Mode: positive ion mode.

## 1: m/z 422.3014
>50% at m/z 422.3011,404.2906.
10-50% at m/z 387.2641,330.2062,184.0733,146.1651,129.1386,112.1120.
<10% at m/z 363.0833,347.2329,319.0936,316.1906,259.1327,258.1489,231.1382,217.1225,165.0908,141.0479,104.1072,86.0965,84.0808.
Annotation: Best ion formula, uncertain: C23H40N3O4+. Confidence 0.64. Retention 2.7 min.

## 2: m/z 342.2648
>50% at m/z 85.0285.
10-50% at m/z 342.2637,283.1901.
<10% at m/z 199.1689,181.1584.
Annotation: Fragment formulas: 283.1901 C16H27O4+, 181.1584 C12H21O+, 85.0285 C4H5O2+. Lipid: CAR 12:1 (C19H35NO4, [M+H]+). Retention 4.2 min.

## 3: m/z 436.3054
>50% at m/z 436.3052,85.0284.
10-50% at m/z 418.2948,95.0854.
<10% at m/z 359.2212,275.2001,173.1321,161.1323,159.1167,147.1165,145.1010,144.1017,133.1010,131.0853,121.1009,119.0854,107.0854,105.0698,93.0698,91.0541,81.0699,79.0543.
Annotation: Peaks explained: 418.2948 C25H40NO4+, 85.0284 C4H5O2+. Level 3: CAR 18:4;O | C25H41NO5 | [M+H]+. Retention 3.9 min.

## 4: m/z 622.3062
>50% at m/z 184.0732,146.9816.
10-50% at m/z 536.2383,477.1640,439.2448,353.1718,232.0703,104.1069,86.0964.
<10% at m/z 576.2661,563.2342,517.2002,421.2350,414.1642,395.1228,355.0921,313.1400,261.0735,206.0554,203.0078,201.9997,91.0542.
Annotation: Assigned ions: 477.1640 C22H31NaO8P+, 146.9816 C2H5NaO4P+, 104.1069 C5H14NO+, 86.0964 C5H12N+. The ion is C30H50NNaO9P+. Likely class: Glycerophospholipids. Confidence 0.98. Retention 4.1 min.

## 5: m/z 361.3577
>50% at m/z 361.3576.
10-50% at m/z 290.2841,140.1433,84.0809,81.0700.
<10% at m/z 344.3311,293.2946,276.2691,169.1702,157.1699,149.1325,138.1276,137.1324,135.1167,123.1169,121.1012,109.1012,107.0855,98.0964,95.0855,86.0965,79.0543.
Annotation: Fragments: 290.2841 C20H36N+, 140.1433 C9H18N+, 81.0700 C6H9+. C24H45N2+; most likely C24H44N2 as [M+H]+. No structure assigned. Confidence 0.93. Retention 3.8 min.

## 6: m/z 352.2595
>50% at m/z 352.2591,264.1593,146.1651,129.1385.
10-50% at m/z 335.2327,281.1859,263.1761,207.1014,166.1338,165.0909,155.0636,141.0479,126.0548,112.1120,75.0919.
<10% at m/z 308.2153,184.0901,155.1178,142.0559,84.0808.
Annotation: Main product ions: 335.2327 C19H31N2O3+, 264.1593 C15H22NO3+, 146.1651 C7H20N3+, 129.1385 C7H17N2+. C19H34N3O3+; most likely C19H33N3O3 as [M+H]+. No structure assigned. Confidence 0.92. Retention 2.7 min.

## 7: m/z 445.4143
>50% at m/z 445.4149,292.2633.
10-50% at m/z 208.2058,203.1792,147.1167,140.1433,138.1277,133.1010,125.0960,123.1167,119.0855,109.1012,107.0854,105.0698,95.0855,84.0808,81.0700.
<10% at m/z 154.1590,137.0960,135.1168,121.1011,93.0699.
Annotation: Fragments: 292.2633 C19H34NO+, 208.2058 C14H26N+, 140.1433 C9H18N+. C29H53N2O+; most likely C29H52N2O as [M+H]+. No structure assigned. Confidence 0.94. Retention 3.5 min.

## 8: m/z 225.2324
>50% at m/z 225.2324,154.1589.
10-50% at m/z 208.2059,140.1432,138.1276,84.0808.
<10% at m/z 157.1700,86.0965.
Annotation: Main product ions: 208.2059 C14H26N+, 154.1589 C10H20N+, 140.1432 C9H18N+, 138.1276 C9H16N+, 86.0965 C5H12N+, 84.0808 C5H10N+. C14H29N2+; most likely C14H28N2 as [M+H]+. No structure assigned. Confidence 0.96. Retention 4.1 min.

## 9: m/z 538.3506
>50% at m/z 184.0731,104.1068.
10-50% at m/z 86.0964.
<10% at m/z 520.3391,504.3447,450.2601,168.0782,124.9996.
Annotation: Fragments: 168.0782 C5H15NO3P+, 124.9996 C2H6O4P+, 104.1068 C5H14NO+, 86.0964 C5H12N+. [M+H]+ of LPC 18:1;O, C26H52NO8P. Confidence 0.91. Retention 4.1 min.

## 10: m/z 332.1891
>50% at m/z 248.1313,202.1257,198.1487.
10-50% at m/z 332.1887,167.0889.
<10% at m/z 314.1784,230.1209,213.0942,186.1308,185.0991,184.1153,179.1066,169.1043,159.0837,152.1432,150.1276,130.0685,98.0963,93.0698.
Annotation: Main product ions: 248.1313 C11H22NO3S+, 202.1257 C10H20NOS+, 198.1487 C11H20NO2+. C16H30NO4S+; most likely C16H29NO4S as [M+H]+. No structure assigned. Confidence 0.89. Retention 3.7 min.

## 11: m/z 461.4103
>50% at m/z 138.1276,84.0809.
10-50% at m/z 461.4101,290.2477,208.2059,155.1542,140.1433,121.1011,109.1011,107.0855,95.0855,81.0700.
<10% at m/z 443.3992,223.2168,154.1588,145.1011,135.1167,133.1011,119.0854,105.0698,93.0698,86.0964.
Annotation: C29H53N2O2+; most likely C29H52N2O2 as [M+H]+. No structure assigned. Confidence 0.87. Retention 3.4 min.

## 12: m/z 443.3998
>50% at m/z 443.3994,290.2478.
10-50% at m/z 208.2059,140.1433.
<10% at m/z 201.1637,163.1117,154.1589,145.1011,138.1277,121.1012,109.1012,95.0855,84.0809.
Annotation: Fragments: 290.2478 C19H32NO+, 208.2059 C14H26N+. C29H51N2O+; most likely C29H50N2O as [M+H]+. No structure assigned. Confidence 0.92. Retention 3.3 min.

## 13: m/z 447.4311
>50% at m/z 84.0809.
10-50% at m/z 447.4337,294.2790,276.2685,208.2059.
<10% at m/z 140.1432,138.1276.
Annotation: Fragment formulas: 294.2790 C19H36NO+, 276.2685 C19H34N+, 208.2059 C14H26N+, 84.0809 C5H10N+. C29H55N2O+; most likely C29H54N2O as [M+H]+. No structure assigned. Likely class: Prenol lipids. Confidence 0.95. Retention 3.6 min.

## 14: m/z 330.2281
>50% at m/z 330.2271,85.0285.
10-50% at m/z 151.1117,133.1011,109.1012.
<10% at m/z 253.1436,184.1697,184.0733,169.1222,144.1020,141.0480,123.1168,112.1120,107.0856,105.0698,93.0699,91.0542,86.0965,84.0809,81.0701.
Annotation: acylcarnitine; CAR 10:1;O; C17H31NO5; [M+H]+. Retention 2.8 min.

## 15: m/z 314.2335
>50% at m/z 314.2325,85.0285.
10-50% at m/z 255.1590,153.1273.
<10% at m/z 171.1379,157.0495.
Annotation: [M+H]+ of CAR 10:1, C17H31NO4 (rule-based lipid annotation). Retention 3.5 min.

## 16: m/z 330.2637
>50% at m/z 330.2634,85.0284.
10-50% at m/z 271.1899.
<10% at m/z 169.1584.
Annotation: Fragments: 271.1899 C15H27O4+, 169.1584 C11H21O+, 85.0284 C4H5O2+. Level 3: CAR 11:0 | C18H35NO4 | [M+H]+. Retention 4.0 min.

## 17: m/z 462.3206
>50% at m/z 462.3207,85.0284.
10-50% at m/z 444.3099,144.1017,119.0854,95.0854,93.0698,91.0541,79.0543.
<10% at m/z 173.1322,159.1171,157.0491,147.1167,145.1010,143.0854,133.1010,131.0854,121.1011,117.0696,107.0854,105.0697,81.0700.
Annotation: The ion is C27H44NO5+. Likely class: Fatty Acyls. Confidence 1.00. Retention 4.1 min.

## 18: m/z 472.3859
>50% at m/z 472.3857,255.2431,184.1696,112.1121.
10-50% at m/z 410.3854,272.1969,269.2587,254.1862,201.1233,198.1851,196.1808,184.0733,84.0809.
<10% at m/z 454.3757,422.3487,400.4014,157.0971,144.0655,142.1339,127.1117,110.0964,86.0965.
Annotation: Assigned ions: 255.2431 C15H31N2O+, 184.1696 C11H22NO+, 112.1121 C7H14N+. C24H50N5O4+; most likely C24H49N5O4 as [M+H]+. No structure assigned. Confidence 0.94. Retention 2.7 min.

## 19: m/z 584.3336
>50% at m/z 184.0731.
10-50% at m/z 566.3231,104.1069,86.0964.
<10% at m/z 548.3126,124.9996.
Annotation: The ion is C28H52NNaO8P+. Likely class: Glycerophospholipids. Another ion of the same compound would help confirm this. Confidence 0.95. Retention 4.1 min.

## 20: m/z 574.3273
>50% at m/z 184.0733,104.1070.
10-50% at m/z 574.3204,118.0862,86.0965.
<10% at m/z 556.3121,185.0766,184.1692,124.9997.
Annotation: Fragment formulas: 118.0862 C5H12NO2+, 104.1070 C5H14NO+, 86.0965 C5H12N+. The ion is C26H54ClNO8P+. Likely class: Glycerophospholipids. Confidence 0.90. Retention 3.8 min.
Possible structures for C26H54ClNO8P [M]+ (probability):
CCCCCCCCC(O)C(Cl)CCCCCCCC(=O)OC(CO)CO[P+]([O-])(O)OCC[N+](C)(C)C, p=14%
not listed, p=86%

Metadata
Species: Tunicata
MS platform: 6545 Q-TOF LC/MS
Preparation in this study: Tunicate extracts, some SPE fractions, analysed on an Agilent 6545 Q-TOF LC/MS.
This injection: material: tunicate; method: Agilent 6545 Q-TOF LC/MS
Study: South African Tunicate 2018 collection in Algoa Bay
